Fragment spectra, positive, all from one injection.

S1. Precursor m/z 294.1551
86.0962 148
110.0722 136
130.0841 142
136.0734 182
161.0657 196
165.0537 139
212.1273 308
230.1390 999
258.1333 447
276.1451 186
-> Ion C12H24NO7+, likely [M+H]+ of C12H23NO7; structure open. tR 0.4 min.
Chance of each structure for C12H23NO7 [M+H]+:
  CCC(C)C(NC(C=O)C(O)C(O)C(O)CO)C(=O)O (in silico): 0.07
  CC(C)CC(NC(C=O)C(O)C(O)C(O)CO)C(=O)O: 0.06
  CC(C)(C)C(N)C(=O)OCC(=O)C(O)C(O)C(O)CO: 0.05
  other: 0.82
Peak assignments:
  276.1451 C12H22NO6+ (H2O lost)
  258.1333 C12H20NO5+ (2 H2O lost)
  230.1390 C11H20NO4+ (CH2O2 + H2O lost)
  212.1273 C11H18NO3+ (CH6O4 lost)
  165.0537 C9H9O3+
  86.0962 C5H12N+

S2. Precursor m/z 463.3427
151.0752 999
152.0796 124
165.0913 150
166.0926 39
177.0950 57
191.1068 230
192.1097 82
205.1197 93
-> The ion is C28H47O5+. tR 7.5 min.
Peak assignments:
  191.1068 C12H15O2+
  165.0913 C10H13O2+
  151.0752 C9H11O2+

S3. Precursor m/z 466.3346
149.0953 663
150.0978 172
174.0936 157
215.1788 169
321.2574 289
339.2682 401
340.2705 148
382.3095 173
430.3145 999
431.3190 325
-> Ion C27H48NO3S+, likely [M+H]+ of C27H47NO3S; structure open. Likely class: Steroids and steroid derivatives. tR 6.2 min.
Chance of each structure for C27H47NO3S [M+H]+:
  CSCCNC(=O)CCC(C)C1CCC2C3CCC4CC(O)CCC4(C)C3CC(O)C12C: 0.47
  CSCCNC(=O)CCC(C)C1CCC2C3C(O)CC4CC(O)CCC4(C)C3CCC12C: 0.10
  CSCCNC(=O)CCC(C)C1CCC2C3CC(O)C4CC(O)CCC4(C)C3CCC12C (in silico): 0.05
  other: 0.38
Peak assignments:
  430.3145 C27H44NOS+ (2 H2O lost)
  382.3095 C26H40NO+ (CH8O2S lost)
  339.2682 C24H35O+
  321.2574 C24H33+
  215.1788 C16H23+
  149.0953 C10H13O+

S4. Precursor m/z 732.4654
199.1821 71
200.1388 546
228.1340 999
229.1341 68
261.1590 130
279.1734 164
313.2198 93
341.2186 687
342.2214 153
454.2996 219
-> Ion C37H62N7O8+, likely [M+H]+ of C37H61N7O8; structure open. Likely class: Carboxylic acids and derivatives. tR 4.6 min.
Peak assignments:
  341.2186 C16H29N4O4+
  313.2198 C10H29N6O5+
  279.1734 C20H23O+
  261.1590 C15H21N2O2+
  229.1341 C14H17N2O+
  228.1340 C10H18N3O3+
  200.1388 C9H18N3O2+

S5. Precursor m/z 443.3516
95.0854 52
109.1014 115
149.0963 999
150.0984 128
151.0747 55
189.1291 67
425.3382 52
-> The ion is C29H47O3+. tR 6.5 min.
Peak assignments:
  151.0747 C9H11O2+
  149.0963 C10H13O+
  109.1014 C8H13+
  95.0854 C7H11+

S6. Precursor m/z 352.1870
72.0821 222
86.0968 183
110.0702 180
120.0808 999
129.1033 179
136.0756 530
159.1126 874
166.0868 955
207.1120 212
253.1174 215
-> Level 3: related to the [M+H]+ ion of Ser-phe, NC(CO)C(=O)NC(Cc1ccccc1)C(=O)O, with +C5H9NO (+99.0684 Da). (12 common, 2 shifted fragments) So [M+H]+ of C17H25N3O5. The scaffold is a hypothesis. tR 2.8 min.
Peak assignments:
  253.1174 C12H17N2O4+ (C5H9NO lost)
  207.1120 C11H15N2O2+
  166.0868 C9H12NO2+
  159.1126 C7H15N2O2+
  136.0756 C8H10NO+
  120.0808 C8H10N+
  86.0968 C5H12N+

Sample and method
Source: Mus musculus
Acquired on: impact
Study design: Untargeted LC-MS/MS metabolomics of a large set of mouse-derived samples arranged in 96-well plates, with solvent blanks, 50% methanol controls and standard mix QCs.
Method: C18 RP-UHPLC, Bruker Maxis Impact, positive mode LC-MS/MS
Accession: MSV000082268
